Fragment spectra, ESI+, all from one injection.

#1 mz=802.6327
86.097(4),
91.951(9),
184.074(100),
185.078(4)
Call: Lipid: PC 37:1 (C45H88NO8P, [M+H]+). It comes off at 902 s. CE 27.5.
Assigned peaks: 184.074 C5H15NO4P+

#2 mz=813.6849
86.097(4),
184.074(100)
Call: C47H94N2O6P+; most likely C47H93N2O6P as [M+H]+. No structure assigned. Class: Sphingolipids. (p = 0.99). It comes off at 907 s. CE 27.5.
Assigned peaks: 184.074 C5H15NO4P+

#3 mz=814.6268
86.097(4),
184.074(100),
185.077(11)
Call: C46H89NO8P+; most likely C46H88NO8P as [M+H]+. No structure assigned. Class: Glycerophospholipids. (p = 0.99). It comes off at 918 s. CE 27.5.
Assigned peaks: 86.097 C5H12N+; 184.074 C5H15NO4P+

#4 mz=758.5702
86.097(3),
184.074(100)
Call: PC 34:2, C42H80NO8P, [M+H]+; phosphatidylcholine by its class-specific fragments. It comes off at 901 s. CE 27.5.
Assigned peaks: 184.074 C5H15NO4P+

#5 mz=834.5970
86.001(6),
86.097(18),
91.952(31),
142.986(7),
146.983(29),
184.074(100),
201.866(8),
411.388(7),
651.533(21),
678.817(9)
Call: The ion is C46H86NNaO8P+. Class: Glycerophospholipids. Another ion of the same compound would help confirm this. (p = 0.98). It comes off at 887 s. CE 27.5.
Assigned peaks: 86.001 C4HNNa+; 86.097 C5H12N+; 142.986 C3H5NaO3P+; 146.983 C2H5NaO4P+

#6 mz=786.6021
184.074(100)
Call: Fragments are those of a phosphatidylcholine. Mass fits PC 36:2, C44H84NO8P, as [M+H]+. It comes off at 908 s. CE 27.5.
Assigned peaks: 184.074 C5H15NO4P+

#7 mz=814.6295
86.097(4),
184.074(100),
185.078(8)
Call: C46H89NO8P+; most likely C46H88NO8P as [M+H]+. No structure assigned. Class: Glycerophospholipids. (p = 1.00). It comes off at 884 s. CE 27.5.
Assigned peaks: 184.074 C5H15NO4P+

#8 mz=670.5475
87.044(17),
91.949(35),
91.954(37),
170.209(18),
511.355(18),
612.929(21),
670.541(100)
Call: Unknown. It comes off at 929 s. CE 27.5.

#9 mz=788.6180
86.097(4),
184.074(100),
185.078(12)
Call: C44H87NO8P+; most likely C44H86NO8P as [M+H]+. No structure assigned. Class: Glycerophospholipids. (p = 0.99). It comes off at 908 s. CE 27.5.
Assigned peaks: 184.074 C5H15NO4P+

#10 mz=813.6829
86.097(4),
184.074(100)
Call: Lipid SM 42:2;O2 (C47H93N2O6P, [M+H]+); chains and positions are not fixed. (p = 0.95). It comes off at 884 s. CE 27.5.
Assigned peaks: 184.074 C5H15NO4P+

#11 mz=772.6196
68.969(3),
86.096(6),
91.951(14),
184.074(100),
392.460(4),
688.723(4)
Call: [M+H]+ of PC O-36:2, C44H86NO7P (rule-based lipid annotation). Only the total of carbons and double bonds is known. It comes off at 888 s. CE 27.5.
Assigned peaks: 86.096 C5H12N+; 184.074 C5H15NO4P+

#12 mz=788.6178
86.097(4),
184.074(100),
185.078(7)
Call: C44H87NO8P+; most likely C44H86NO8P as [M+H]+. No structure assigned. Class: Glycerophospholipids. (p = 0.99). It comes off at 932 s. CE 27.5.
Assigned peaks: 184.074 C5H15NO4P+

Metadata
Source: Mus musculus
Mass spectrometer: Thermo Q Exactive Orbitrap
Material: blood plasma
Medium: linoleic acid-enriched diet
Treatment: dimethyl fumarate
Sample metadata: chromatography: Reversed phase; Thermo Acclaim C30 (150 x 2.1mm,3um); diet: LA
Title: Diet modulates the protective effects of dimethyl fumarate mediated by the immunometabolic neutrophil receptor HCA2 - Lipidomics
